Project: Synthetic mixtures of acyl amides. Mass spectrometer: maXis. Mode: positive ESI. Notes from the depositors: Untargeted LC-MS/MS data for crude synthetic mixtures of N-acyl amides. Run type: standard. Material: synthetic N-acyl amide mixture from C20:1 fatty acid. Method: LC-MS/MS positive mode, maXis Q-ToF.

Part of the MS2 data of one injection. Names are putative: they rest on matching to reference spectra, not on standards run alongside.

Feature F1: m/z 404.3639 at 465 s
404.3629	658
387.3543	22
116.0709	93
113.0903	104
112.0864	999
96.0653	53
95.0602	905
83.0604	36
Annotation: Ion C25H46N3O+, likely [M+H]+ of C25H45N3O; structure open. Likely class: Fatty Acyls. Estimated probability 1.00.
Possible structures for C25H45N3O [M+H]+ (probability): histamine-C20:1, CCCCCCCCC=CCCCCCCCCCC(=O)NCCc1ncc[nH]1, p=0.13 | other, p=0.87
Peak assignments: 404.3629 C25H46N3O+ (precursor) | 112.0864 C5H10N3+ | 95.0602 C5H7N2+

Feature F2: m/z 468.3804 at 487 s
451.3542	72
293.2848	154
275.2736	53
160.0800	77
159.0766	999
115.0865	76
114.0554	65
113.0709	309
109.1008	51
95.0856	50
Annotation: The ion is C26H50N3O4+. Likely class: Carboxylic acids and derivatives. Estimated probability 1.00.
Peak assignments: 451.3542 C26H47N2O4+ | 293.2848 C20H37O+ | 275.2736 C20H35+ | 159.0766 C6H11N2O3+ | 115.0865 C5H11N2O+ | 114.0554 C5H8NO2+ | 113.0709 C5H9N2O+ | 109.1008 C8H13+ | 95.0856 C7H11+

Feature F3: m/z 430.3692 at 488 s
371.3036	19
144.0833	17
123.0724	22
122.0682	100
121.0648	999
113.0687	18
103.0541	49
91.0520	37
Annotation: The ion is C28H48NO2+. Likely class: Phenols. Estimated probability 0.97.
Peak assignments: 121.0648 C8H9O+ | 103.0541 C8H7+

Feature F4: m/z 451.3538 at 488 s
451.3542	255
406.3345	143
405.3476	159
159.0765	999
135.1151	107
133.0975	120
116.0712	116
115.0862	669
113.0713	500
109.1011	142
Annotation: The ion is C26H47N2O4+. Estimated probability 0.99.
Peak assignments: 451.3542 C26H47N2O4+ (precursor) | 405.3476 C25H45N2O2+ | 159.0765 C6H11N2O3+ | 133.0975 C5H13N2O2+ | 116.0712 C5H10NO2+ | 115.0862 C5H11N2O+ | 113.0713 C5H9N2O+ | 109.1011 C8H13+

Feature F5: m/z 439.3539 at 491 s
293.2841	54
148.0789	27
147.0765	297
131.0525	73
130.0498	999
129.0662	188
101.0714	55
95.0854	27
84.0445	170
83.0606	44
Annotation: The ion is C25H47N2O4+. Likely class: Carboxylic acids and derivatives. Estimated probability 0.99.
Peak assignments: 293.2841 C20H37O+ | 147.0765 C5H11N2O3+ | 130.0498 C5H8NO3+ | 129.0662 C5H9N2O2+ | 101.0714 C4H9N2O+ | 84.0445 C4H6NO+ | 83.0606 C4H7N2+

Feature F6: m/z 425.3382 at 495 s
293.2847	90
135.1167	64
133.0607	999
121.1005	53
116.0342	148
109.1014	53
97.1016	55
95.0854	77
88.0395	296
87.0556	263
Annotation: The ion is C24H45N2O4+. Likely class: Carboxylic acids and derivatives. Estimated probability 1.00.
Peak assignments: 293.2847 C20H37O+ | 135.1167 C10H15+ | 133.0607 C4H9N2O3+ | 121.1005 C9H13+ | 116.0342 C4H6NO3+ | 109.1014 C8H13+ | 97.1016 C7H13+ | 95.0854 C7H11+ | 88.0395 C3H6NO2+ | 87.0556 C3H7N2O+

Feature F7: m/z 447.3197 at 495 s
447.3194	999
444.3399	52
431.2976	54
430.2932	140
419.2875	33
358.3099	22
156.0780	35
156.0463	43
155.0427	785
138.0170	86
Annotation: Ion C24H44N2NaO4+, likely [M+Na]+ of C24H44N2O4; structure open. Likely class: Carboxylic acids and derivatives. Estimated probability 0.97.
Peak assignments: 447.3194 C24H44N2NaO4+ (precursor) | 430.2932 C24H41NNaO4+ | 419.2875 C22H40N2NaO4+ | 156.0780 C9H11NNa+ | 155.0427 C4H8N2NaO3+ | 138.0170 C4H5NNaO3+

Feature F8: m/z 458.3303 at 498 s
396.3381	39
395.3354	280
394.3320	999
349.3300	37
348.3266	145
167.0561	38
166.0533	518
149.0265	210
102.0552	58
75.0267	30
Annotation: Ion C25H48NO4S+, likely [M+H]+ of C25H47NO4S; structure open. Estimated probability 0.99.
Peak assignments: 394.3320 C24H44NO3+ | 348.3266 C23H42NO+ | 166.0533 C5H12NO3S+ | 149.0265 C5H9O3S+ | 102.0552 C4H8NO2+

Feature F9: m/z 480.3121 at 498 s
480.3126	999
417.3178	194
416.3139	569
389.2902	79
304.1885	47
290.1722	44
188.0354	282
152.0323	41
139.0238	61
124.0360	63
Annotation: Ion C25H47NNaO4S+, likely [M+Na]+ of C25H47NO4S; structure open. Likely class: Carboxylic acids and derivatives. This ion alone may not settle the call. Estimated probability 0.91.
Peak assignments: 480.3126 C25H47NNaO4S+ (precursor) | 416.3139 C24H43NNaO3+ | 304.1885 C16H27NNaO3+ | 290.1722 C15H25NNaO3+ | 188.0354 C5H11NNaO3S+ | 152.0323 C5H7NNaO3+ | 124.0360 C4H7NNaO2+

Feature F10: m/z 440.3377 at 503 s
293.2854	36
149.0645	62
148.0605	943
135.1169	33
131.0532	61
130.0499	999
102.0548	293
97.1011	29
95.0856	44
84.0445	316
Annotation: Ion formula probably C25H46NO5+. Likely class: Carboxylic acids and derivatives. Estimated probability 0.88.
Peak assignments: 148.0605 C5H10NO4+ | 130.0499 C5H8NO3+ | 102.0548 C4H8NO2+ | 95.0856 C7H11+ | 84.0445 C4H6NO+

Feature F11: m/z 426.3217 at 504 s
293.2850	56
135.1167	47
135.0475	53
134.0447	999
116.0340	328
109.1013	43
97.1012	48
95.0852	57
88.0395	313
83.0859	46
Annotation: [M+H]+ of FA 20:1 amide of aspartic acid, C24H43NO5; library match, given at the level the spectrum supports. Compound class: N-acyl amide.
Peak assignments: 135.1167 C10H15+ | 134.0447 C4H8NO4+ | 116.0340 C4H6NO3+ | 109.1013 C8H13+ | 97.1012 C7H13+ | 95.0852 C7H11+ | 88.0395 C3H6NO2+ | 83.0859 C6H11+

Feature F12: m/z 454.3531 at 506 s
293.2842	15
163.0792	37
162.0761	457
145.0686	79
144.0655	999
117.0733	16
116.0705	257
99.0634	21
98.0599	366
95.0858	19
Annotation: The ion is C26H48NO5+. Estimated probability 1.00.
Peak assignments: 162.0761 C6H12NO4+ | 144.0655 C6H10NO3+ | 116.0705 C5H10NO2+ | 98.0599 C5H8NO+
